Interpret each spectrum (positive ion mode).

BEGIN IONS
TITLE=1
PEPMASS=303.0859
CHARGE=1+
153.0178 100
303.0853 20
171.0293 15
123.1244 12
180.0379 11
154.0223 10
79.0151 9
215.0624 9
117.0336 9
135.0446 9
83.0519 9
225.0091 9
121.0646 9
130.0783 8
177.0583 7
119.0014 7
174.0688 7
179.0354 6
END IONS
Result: The ion is C16H15O6+. RT 2.3 min.
Peaks: 303.0853 C16H15O6+ (precursor); 179.0354 C9H7O4+ (C7H8O2 lost); 171.0293 C7H7O5+ (C9H8O lost); 153.0178 C7H5O4+ (C9H10O2 lost); 135.0446 C8H7O2+ (C8H8O4 lost); 121.0646 C8H9O+ (C8H6O5 lost); 117.0336 C8H5O+ (C8H10O5 lost)

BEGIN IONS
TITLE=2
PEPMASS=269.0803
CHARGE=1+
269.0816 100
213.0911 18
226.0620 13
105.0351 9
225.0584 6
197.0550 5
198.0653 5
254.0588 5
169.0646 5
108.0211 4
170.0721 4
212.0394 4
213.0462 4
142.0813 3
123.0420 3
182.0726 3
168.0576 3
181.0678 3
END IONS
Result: The ion is C16H13O4+. RT 2.9 min.
Peaks: 269.0816 C16H13O4+ (precursor); 213.0911 C14H13O2+ (C2O2 lost); 169.0646 C12H9O+ (C4H4O3 lost); 105.0351 C7H5O+ (C9H8O3 lost)
Chance of each structure for C16H12O4 [M+H]+: isoformononetin, COc1ccc2c(=O)c(-c3ccc(O)cc3)coc2c1, p=0.47; Formononetin, COc1ccc(-c2coc3cc(O)ccc3c2=O)cc1, p=0.05; 6-hydroxy-3-(4-methoxyphenyl)chromen-4-one, COc1ccc(-c2coc3ccc(O)cc3c2=O)cc1, p=0.03; something else, p=0.45

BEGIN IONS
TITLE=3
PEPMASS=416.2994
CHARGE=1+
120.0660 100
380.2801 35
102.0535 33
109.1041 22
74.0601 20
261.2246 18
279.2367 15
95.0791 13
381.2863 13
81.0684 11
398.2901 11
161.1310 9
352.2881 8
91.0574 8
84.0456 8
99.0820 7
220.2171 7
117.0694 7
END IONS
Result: Likely formula C22H41NO6 ([M+H]+, ion C22H42NO6+). RT 3.1 min.
Peaks: 398.2901 C22H40NO5+ (H2O lost); 380.2801 C22H38NO4+ (2 H2O lost); 352.2881 C21H38NO3+ (CH2O2 + H2O lost); 161.1310 C12H17+; 120.0660 C4H10NO3+; 117.0694 C9H9+; 102.0535 C4H8NO2+; 99.0820 C6H11O+; 84.0456 C4H6NO+; 81.0684 C6H9+; 74.0601 C3H8NO+

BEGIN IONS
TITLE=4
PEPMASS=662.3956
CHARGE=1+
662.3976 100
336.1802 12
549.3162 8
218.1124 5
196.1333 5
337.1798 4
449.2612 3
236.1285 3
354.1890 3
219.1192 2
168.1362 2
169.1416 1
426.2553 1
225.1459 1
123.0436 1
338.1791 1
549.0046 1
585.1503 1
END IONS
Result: [M+Na]+ of C33H57N3O9: Enniatin B, CC(C)C1OC(=O)C(C(C)C)N(C)C(=O)C(C(C)C)OC(=O)C(C(C)C)N(C)C(=O)C(C(C)C)OC(=O)C(C(C)C)N(C)C1=O, or an isomer much like it. Class: Peptidomimetics. RT 4.3 min.
Peaks: 662.3976 C33H57N3NaO9+ (precursor); 219.1192 C17H15+; 196.1333 C11H18NO2+; 168.1362 C8H19NNaO+
Chance of each structure for C33H57N3O9 [M+Na]+: Enniatin B, CC(C)C1OC(=O)C(C(C)C)N(C)C(=O)C(C(C)C)OC(=O)C(C(C)C)N(C)C(=O)C(C(C)C)OC(=O)C(C(C)C)N(C)C1=O, p=0.30; something else, p=0.70

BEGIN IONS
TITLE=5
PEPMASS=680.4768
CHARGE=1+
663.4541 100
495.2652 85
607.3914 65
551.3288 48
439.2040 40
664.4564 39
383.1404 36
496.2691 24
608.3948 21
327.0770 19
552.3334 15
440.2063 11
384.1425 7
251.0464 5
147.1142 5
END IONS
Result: The ion is C42H67NO4P+. RT 6.9 min.
Peaks: 663.4541 C42H64O4P+ (NH3 lost); 607.3914 C38H56O4P+ (C4H11N lost); 551.3288 C34H48O4P+ (C8H19N lost); 495.2652 C30H40O4P+ (C12H27N lost); 439.2040 C26H32O4P+; 383.1404 C22H24O4P+

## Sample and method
Instrument: Maxis II HD Bruker q-TOF
Study design: A spectral library of natural product standards from the NIH NGC collection, analysed by untargeted LC-MS/MS in positive ionization mode. Each run is a pooled well of pure compounds from a 96-well plate, so there are no experimental groups to compare.
Run type: standard
Material: (3R,4R)-4,5,8-trihydroxy-3-methyl-3,4-dihydroisochromen-1-one
Dataset: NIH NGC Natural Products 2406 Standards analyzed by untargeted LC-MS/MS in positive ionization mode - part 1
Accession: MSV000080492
